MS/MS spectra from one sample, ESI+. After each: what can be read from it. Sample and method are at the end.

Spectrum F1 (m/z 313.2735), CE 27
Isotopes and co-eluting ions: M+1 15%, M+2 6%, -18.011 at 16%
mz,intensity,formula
81.0695,630,C6H9+
83.0849,410,C6H11+
85.1006,232,C6H13+
93.0693,184,C7H9+
95.0850,999,C7H11+
97.1006,472,C7H13+
107.0847,294,C8H11+
109.1006,820,C8H13+
111.1160,219,C8H15+
119.0846,208,C9H11+
121.1003,447,C9H13+
123.1161,464,C9H15+
133.1002,289,C10H13+
135.1159,190,C10H15+
137.1313,147,C10H17+
141.1262,199,C9H17O+
147.1159,384,C11H15+
155.1420,117,C10H19O+
161.1314,298,C12H17+
163.1467,126,C12H19+
175.1468,275,
189.1619,120,
217.1932,118,C16H25+ loss of C3H12O3
245.2246,355,C18H29+ loss of CH8O3
263.2362,136,C18H31O+ loss of CH6O2
277.2141,177,
295.2240,149,
313.2718,715,C19H37O3+ (precursor)
Identity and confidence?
Composition C19H37O3+; not identified further. Confidence 0.99. Observed at 6.1 min.
Ranked candidates for C19H36O3 [M+H]+: CCCCCCCCC1OC1CCCCCCCC(=O)OC, p=0.14 | something else, p=0.86

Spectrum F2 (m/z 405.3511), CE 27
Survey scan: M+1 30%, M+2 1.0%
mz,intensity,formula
81.0695,147,C6H9+
95.0850,243,C7H11+
107.0849,148,C8H11+
109.1006,186,C8H13+
119.0848,151,C9H11+
121.1004,175,C9H13+
123.1160,125,C9H15+
133.1003,102,C10H13+
135.1160,138,C10H15+
145.1002,126,C11H13+
147.1159,145,C11H15+
149.1315,147,C11H17+
159.1158,170,C12H15+
161.1314,145,C12H17+
163.1470,106,C12H19+
173.1312,135,C13H17+
175.1469,99,C13H19+
185.1310,83,C14H17+
187.1468,115,C14H19+
199.1467,102,C15H19+
201.1624,117,C15H21+
213.1623,135,C16H21+
215.1779,95,C16H23+
227.1777,86,C17H23+
241.1934,89,C18H25+
255.2091,100,C19H27+
267.2087,91,C20H27+
405.3488,999,C30H45+ (precursor)
Identity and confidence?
Ion formula probably C30H45+. Confidence 0.69. Observed at 6.1 min.

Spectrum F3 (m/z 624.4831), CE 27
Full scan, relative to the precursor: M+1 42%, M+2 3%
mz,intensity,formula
81.0695,181,C6H9+
93.0694,151,C7H9+
95.0850,213,C7H11+
97.1006,129,C7H13+
99.0799,114,C6H11O+
105.0692,100,C8H9+
107.0851,138,C8H11+
109.1006,128,C8H13+
119.0847,112,C9H11+
121.1003,134,C9H13+
125.0953,208,C8H13O+
133.1003,156,C10H13+
135.1160,148,C10H15+
139.1110,174,C9H15O+
147.1158,139,C11H15+
149.1316,163,C11H17+
151.1107,247,C10H15O+
161.1315,213,C12H17+
163.1107,136,C11H15O+
171.1005,94,C9H15O3+
179.1420,99,C12H19O+
189.1108,193,C9H17O4+
195.1367,136,C12H19O2+
241.1935,119,C18H25+
259.2038,150,C18H27O+
277.2142,999,C18H29O2+
293.2088,98,C18H29O3+
295.2249,190,C18H31O3+
What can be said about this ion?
Ion formula probably C36H66NO7+. Confidence 0.51. Observed at 6.1 min.

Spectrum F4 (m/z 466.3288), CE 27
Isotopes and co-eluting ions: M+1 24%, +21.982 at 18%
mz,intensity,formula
155.0094,57,C3H8O5P+
294.3133,999,C20H40N+
312.3238,523,C20H42NO+
392.2894,98,C20H43NO4P+ loss of C3H6O2
448.3154,313,C23H47NO5P+ loss of H2O
466.3257,230,C23H49NO6P+ (precursor)
Best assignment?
Ion C23H49NO6P+, likely [M+H]+ of C23H48NO6P; structure open. Confidence 0.98. Observed at 6.1 min.

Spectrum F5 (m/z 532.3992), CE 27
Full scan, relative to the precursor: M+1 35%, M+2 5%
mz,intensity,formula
81.0695,561,C6H9+
93.0694,541,C7H9+
95.0850,839,C7H11+
104.1064,240,
105.0692,320,C8H9+
107.0850,559,C8H11+
109.1005,580,C8H13+
119.0848,679,C9H11+
121.1005,891,C9H13+
123.1160,390,C9H15+
133.1003,483,C10H13+
135.1159,598,C10H15+
145.1001,300,C11H13+
147.1158,999,C11H15+
149.1314,576,C11H17+
159.1158,496,C12H15+
161.1315,620,C12H17+
163.1470,300,C12H19+
173.1314,346,C13H17+
175.1470,318,C13H19+
187.1468,334,C14H19+
189.1624,372,C14H21+
199.1469,188,C15H19+
201.1623,340,C15H21+
215.1777,247,C16H23+
257.2238,254,C19H29+
437.3378,399,C30H45O2+ loss of C2H9NO3
473.2966,549,
Which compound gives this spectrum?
Composition C32H54NO5+; not identified further. Confidence 1.00. Observed at 6.1 min.

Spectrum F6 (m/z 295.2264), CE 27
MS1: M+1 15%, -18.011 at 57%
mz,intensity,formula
79.0538,382,C6H7+
81.0695,999,C6H9+
83.0850,526,C6H11+
90.9760,673,
91.0537,250,C7H7+
93.0695,803,C7H9+
95.0850,972,C7H11+
97.1007,730,C7H13+
99.0798,373,C6H11O+
105.0692,276,C8H9+
107.0848,699,C8H11+
109.1004,693,C8H13+
119.0847,466,C9H11+
121.1002,684,C9H13+
123.1161,429,C9H15+
125.0952,368,C8H13O+
133.1003,606,C10H13+
135.1158,568,C10H15+
137.0949,264,C9H13O+
147.1156,618,C11H15+
149.1315,469,C11H17+
151.1104,661,C10H15O+
161.1314,583,C12H17+
163.1467,409,C12H19+
165.1260,263,C11H17O+
175.1468,483,C13H19+
179.1419,259,C12H19O+
277.2143,588,C18H29O2+ loss of H2O
What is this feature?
Composition C18H31O3+; not identified further. Confidence 1.00. Observed at 6.1 min.

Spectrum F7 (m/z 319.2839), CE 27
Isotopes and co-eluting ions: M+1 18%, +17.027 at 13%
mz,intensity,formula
83.0850,211,C6H11+
85.1007,675,C6H13+
89.0591,87,
97.1006,136,C7H13+
103.0748,999,C5H11O2+
120.0575,67,
121.1001,97,C9H13+
166.8484,70,
284.2702,69,
What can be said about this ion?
Ion C18H39O4+, likely [M+H]+ of C18H38O4; structure open. Confidence 0.95. Observed at 6.1 min.
Ranked candidates for C18H38O4 [M+H]+: 1-[2-[2-(2-methoxyethoxy)ethoxy]ethoxy]undecane, CCCCCCCCCCCOCCOCCOCCOC, p=0.11 | something else, p=0.89

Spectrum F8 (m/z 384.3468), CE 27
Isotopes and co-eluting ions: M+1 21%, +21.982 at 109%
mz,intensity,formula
81.0696,134,C6H9+
83.0851,200,C6H11+
85.1006,62,C6H13+
95.0850,189,C7H11+
97.1007,302,C7H13+
100.0750,85,C5H10NO+
107.0849,60,C8H11+
109.1009,153,C8H13+
111.0798,70,C7H11O+
111.1162,214,C8H15+
114.0907,161,C6H12NO+
121.1004,154,C9H13+
123.1161,122,C9H15+
125.0951,88,C8H13O+
125.1316,88,C9H17+
128.1061,80,C7H14NO+
135.1160,207,C10H15+
137.1317,70,C10H17+
139.1110,68,C9H15O+
142.1216,84,C8H16NO+
149.1316,203,C11H17+
156.1375,60,C9H18NO+
163.1471,116,C12H19+
177.1625,87,C13H21+
205.1939,66,C15H25+
303.3025,406,C22H39+ loss of CH7NO3
321.3130,479,C22H41O+ loss of CH5NO2
338.3393,999,C22H44NO+ loss of CH2O2
Best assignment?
Ion C23H46NO3+, likely [M+H]+ of C23H45NO3; structure open. Confidence 0.93. Observed at 6.1 min.
Ranked candidates for C23H45NO3 [M+H]+: 23-amino-23-oxotricosanoic acid, NC(=O)CCCCCCCCCCCCCCCCCCCCCC(=O)O, p=0.13 | something else, p=0.87

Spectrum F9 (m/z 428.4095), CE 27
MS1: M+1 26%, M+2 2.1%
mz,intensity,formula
85.0280,93,C4H5O2+
200.1996,576,C12H26NO+
218.2100,27,C12H28NO2+
255.2301,454,C16H31O2+
428.4065,999,C26H54NO3+ (precursor)
What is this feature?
Ion formula probably C26H54NO3+. Confidence 0.58. Observed at 6.1 min.

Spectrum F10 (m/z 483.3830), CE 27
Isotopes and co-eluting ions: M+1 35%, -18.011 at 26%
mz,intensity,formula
81.0695,723,C6H9+
89.0591,466,
93.0692,554,C7H9+
95.0850,999,C7H11+
105.0692,308,C8H9+
107.0849,859,C8H11+
109.1005,837,C8H13+
119.0846,597,C9H11+
121.1002,586,C9H13+
123.1161,469,C9H15+
133.0852,335,
133.1003,470,C10H13+
134.0882,260,
135.1161,700,C10H15+
145.1004,661,C11H13+
147.1159,489,C11H15+
149.1316,761,C11H17+
159.1157,402,C12H15+
161.1312,361,C12H17+
173.1309,340,C13H17+
175.1467,632,C13H19+
187.1467,278,C14H19+
189.1620,326,C14H21+
199.1468,393,C15H19+
201.1623,293,C15H21+
363.1790,305,
405.3480,276,C30H45+ loss of C2H6O3
437.2153,475,
What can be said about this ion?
Ion C32H51O3+, likely [M+H]+ of C32H50O3; structure open. Confidence 0.82. Observed at 6.1 min.
Ranked candidates for C32H50O3 [M+H]+: C=C(C)C1CCC2(COC(C)=O)CCC3(C)C(CCC4C5(C)CCC(=O)C(C)(C)C5CCC43C)C12, p=0.37 | C#CC(O)C=CCCCCCCCCCC=CCCCCCCCCCC=CC(C#C)OC(C)=O, p=0.04 | 3-Acetylbetulinaldehyde, C=C(C)C1CCC2(C=O)CCC3(C)C(CCC4C5(C)CCC(OC(C)=O)C(C)(C)C5CCC43C)C12, p=0.04 | something else, p=0.55

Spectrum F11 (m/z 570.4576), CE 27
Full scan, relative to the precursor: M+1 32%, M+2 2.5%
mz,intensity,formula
87.0433,55,C4H7O2+
89.0592,791,C4H9O2+
102.8685,42,
133.0851,999,C6H13O3+
145.1181,47,
177.1109,297,C8H17O4+
183.1721,41,
217.1230,44,
221.1371,56,C10H21O5+
227.9789,49,
250.1240,41,
271.9292,46,
283.1737,55,C12H27O7+
327.1978,54,
371.2250,238,C16H35O9+
451.2501,50,
512.3066,110,
What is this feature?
Ion C29H64NO9+, likely [M+NH4]+ of C29H60O9; structure open. Confidence 0.94. Observed at 6.1 min.
Ranked candidates for C29H60O9 [M+NH4]+: CCCCCCCCCCCC(C)OCCOCCOCCOCCOCCOCCOCCOCCO, p=0.26 | CCCCCCCCCCCCCOCCOCCOCCOCCOCCOCCOCCOCCO, p=0.14 | CCCCCCCCCCC(CC)OCCOCCOCCOCCOCCOCCOCCOCCO (in silico), p=0.04 | CCCCCCC(CCCCCC)OCCOCCOCCOCCOCCOCCOCCOCCO (in silico), p=0.03 | something else, p=0.53

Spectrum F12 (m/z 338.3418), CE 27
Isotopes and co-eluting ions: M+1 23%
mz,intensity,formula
81.0695,449,C6H9+
83.0851,655,C6H11+
85.1008,225,C6H13+
93.0691,135,C7H9+
95.0850,506,C7H11+
97.0643,259,C6H9O+
97.1007,999,C7H13+
100.0752,240,C5H10NO+
107.0849,233,C8H11+
109.1006,447,C8H13+
111.0800,254,C7H11O+
111.1163,430,C8H15+
114.0907,322,C6H12NO+
121.1003,372,C9H13+
123.1160,242,C9H15+
125.0952,193,C8H13O+
125.1314,134,C9H17+
128.1061,185,C7H14NO+
135.1160,517,C10H15+
137.1314,135,C10H17+
139.1107,187,C9H15O+
149.1315,304,C11H17+
156.1369,135,C9H18NO+
163.1469,272,C12H19+
177.1625,209,C13H21+
303.3024,505,C22H39+ loss of H2O + NH3
321.3133,412,C22H41O+ loss of NH3
338.3393,678,C22H44NO+ (precursor)
Which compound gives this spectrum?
Composition C22H44NO+; not identified further. May be an in-source fragment. Confidence 1.00. Observed at 6.1 min.

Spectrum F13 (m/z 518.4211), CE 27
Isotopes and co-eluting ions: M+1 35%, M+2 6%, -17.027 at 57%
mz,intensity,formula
81.0695,653,C6H9+
93.0694,468,C7H9+
95.0851,999,C7H11+
105.0693,325,C8H9+
107.0849,885,C8H11+
109.1006,839,C8H13+
119.0849,530,C9H11+
121.1005,905,C9H13+
123.1161,539,C9H15+
133.1004,456,C10H13+
135.1160,707,C10H15+
137.1318,285,C10H17+
145.1003,374,C11H13+
147.1159,704,C11H15+
149.1315,667,C11H17+
159.1158,488,C12H15+
161.1314,521,C12H17+
163.1471,428,C12H19+
173.1313,406,C13H17+
175.1470,451,C13H19+
177.1627,275,C13H21+
187.1469,323,C14H19+
189.1626,334,C14H21+
199.1467,246,C15H19+
201.1623,298,C15H21+
203.1781,270,C15H23+
213.1624,227,C16H21+
215.1780,270,C16H23+
Best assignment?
Composition C32H56NO4+; not identified further. Likely class: Prenol lipids. Confidence 0.99. Observed at 6.1 min.

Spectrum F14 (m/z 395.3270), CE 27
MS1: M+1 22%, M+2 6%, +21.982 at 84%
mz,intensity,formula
84.0439,96,C4H6NO+
84.0803,150,C5H10N+
95.0848,58,C7H11+
96.0436,62,C5H6NO+
97.1006,43,C7H13+
98.0593,47,C5H8NO+
109.1003,54,C8H13+
130.0489,61,C5H8NO3+
140.0332,218,C6H6NO3+
142.0490,95,C6H8NO3+
168.0643,49,C8H10NO3+
268.2976,68,C18H38N+
284.2927,117,C18H38NO+
322.3081,80,C21H40NO+ loss of C2H3NO2
334.3077,166,C22H40NO+ loss of CH3NO2
349.3191,44,C22H41N2O+ loss of CH2O2
350.3029,999,C22H40NO2+ loss of CH3NO
377.3868,77,
378.2974,216,C23H40NO3+ loss of NH3
395.3249,48,C23H43N2O3+ (precursor)
Identity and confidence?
Ion formula probably C23H43N2O3+. Confidence 0.54. Observed at 6.1 min.

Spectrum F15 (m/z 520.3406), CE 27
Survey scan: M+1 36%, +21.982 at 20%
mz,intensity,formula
104.1065,72,C5H14NO+
148.8435,47,
184.0721,999,C5H15NO4P+
What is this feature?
Lipid: LPC 18:2 (C26H50NO7P, [M+H]+). Observed at 6.2 min.

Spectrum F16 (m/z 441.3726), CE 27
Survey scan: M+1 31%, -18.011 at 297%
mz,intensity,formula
81.0695,625,C6H9+
93.0694,347,C7H9+
95.0486,236,C6H7O+
95.0851,974,C7H11+
105.0692,312,C8H9+
107.0850,810,C8H11+
109.1006,999,C8H13+
119.0848,441,C9H11+
121.1005,742,C9H13+
123.1161,585,C9H15+
133.1004,451,C10H13+
135.1160,913,C10H15+
137.1317,312,C10H17+
145.1003,266,C11H13+
147.1160,498,C11H15+
149.1316,695,C11H17+
159.1159,388,C12H15+
161.1314,474,C12H17+
163.1471,378,C12H19+
173.1312,407,C13H17+
175.1469,497,C13H19+
177.1624,238,C13H21+
187.1469,297,C14H19+
189.1626,305,C14H21+
201.1629,232,C15H21+
203.1781,281,C15H23+
423.3598,332,C30H47O+ loss of H2O
441.3695,342,C30H49O2+ (precursor)
Best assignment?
Composition C30H49O2+; not identified further. Confidence 1.00. Observed at 6.2 min.
Ranked candidates for C30H48O2 [M+H]+: allobetulone, CC1(C)CCC23CCC4(C)C(CCC5C6(C)CCC(=O)C(C)(C)C6CCC54C)C2C1OC3, p=0.08 | Betulinaldehyde, C=C(C)C1CCC2(C=O)CCC3(C)C(CCC4C5(C)CCC(O)C(C)(C)C5CCC43C)C12, p=0.04 | CC1(C)CCC23CCC4(C)C(CCC5C6(C)C(=O)CCC(C)(C)C6CCC54C)C2C1OC3, p=0.04 | C=C(C=O)C1CCC2(C)CCC3(C)C(CCC4C5(C)CCC(O)C(C)(C)C5CCC43C)C12, p=0.03 | something else, p=0.81

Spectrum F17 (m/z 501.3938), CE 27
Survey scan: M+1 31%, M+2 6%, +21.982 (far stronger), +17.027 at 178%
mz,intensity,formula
81.0694,646,C6H9+
93.0692,410,C7H9+
95.0851,999,C7H11+
97.0639,214,C6H9O+
105.0692,351,C8H9+
107.0849,879,C8H11+
109.1006,760,C8H13+
119.0849,483,C9H11+
121.1004,950,C9H13+
123.1160,698,C9H15+
133.1002,455,C10H13+
135.1157,848,C10H15+
137.1315,290,C10H17+
145.1001,344,C11H13+
147.1159,692,C11H15+
149.1314,709,C11H17+
159.1158,491,C12H15+
161.1315,568,C12H17+
163.1471,357,C12H19+
173.1315,496,C13H17+
175.1467,600,C13H19+
187.1467,406,C14H19+
189.1622,289,C14H21+
199.1467,314,C15H19+
201.1625,322,C15H21+
203.1781,285,C15H23+
213.1626,192,C16H21+
215.1779,202,C16H23+
What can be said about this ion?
Composition C32H53O4+; not identified further. Confidence 1.00. Observed at 6.2 min.

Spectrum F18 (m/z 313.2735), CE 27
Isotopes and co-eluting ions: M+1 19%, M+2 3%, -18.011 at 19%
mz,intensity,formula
81.0694,656,C6H9+
83.0849,461,C6H11+
85.1006,284,C6H13+
91.0536,162,C7H7+
93.0693,166,C7H9+
95.0851,999,C7H11+
97.0640,204,C6H9O+
97.1009,637,C7H13+
99.0797,170,C6H11O+
107.0849,165,C8H11+
109.1007,645,C8H13+
111.1160,192,C8H15+
119.0846,270,C9H11+
121.1004,220,C9H13+
123.1159,429,C9H15+
133.1003,366,C10H13+
135.1161,134,C10H15+
141.1262,341,C9H17O+
147.1156,369,C11H15+
155.1057,140,C9H15O2+
161.1315,291,C12H17+
163.1465,172,C12H19+
165.1254,127,
245.2243,261,C18H29+ loss of CH8O3
250.1733,130,
263.2348,134,C18H31O+ loss of CH6O2
277.2140,177,
313.2710,761,C19H37O3+ (precursor)
Identity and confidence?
Composition C19H37O3+; not identified further. Confidence 0.99. Observed at 6.2 min.

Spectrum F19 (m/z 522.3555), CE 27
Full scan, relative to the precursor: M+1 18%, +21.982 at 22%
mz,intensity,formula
104.1064,84,C5H14NO+
184.0720,999,C5H15NO4P+
Best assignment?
Level 3: LPC 18:1 | C26H52NO7P | [M+H]+. Observed at 6.2 min.

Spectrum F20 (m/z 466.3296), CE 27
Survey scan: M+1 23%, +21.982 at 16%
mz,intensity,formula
155.0092,68,C3H8O5P+
294.3134,999,C20H40N+
312.3239,594,C20H42NO+
361.0220,44,
363.0197,102,
392.2897,115,C20H43NO4P+ loss of C3H6O2
448.3150,290,C23H47NO5P+ loss of H2O
466.3264,288,C23H49NO6P+ (precursor)
Identity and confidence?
Ion C23H49NO6P+, likely [M+H]+ of C23H48NO6P; structure open. Likely class: Glycerophospholipids. Confidence 0.97. Observed at 6.2 min.

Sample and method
Sample origin: Helicoverpa armigera
Instrument: Thermo Fusion Tribrid Orbitrap
Method: positive mode
Material: whole larvae
Time: late response (48 h)
Medium: artificial diet
Treatment: artificial diet (control)
Sample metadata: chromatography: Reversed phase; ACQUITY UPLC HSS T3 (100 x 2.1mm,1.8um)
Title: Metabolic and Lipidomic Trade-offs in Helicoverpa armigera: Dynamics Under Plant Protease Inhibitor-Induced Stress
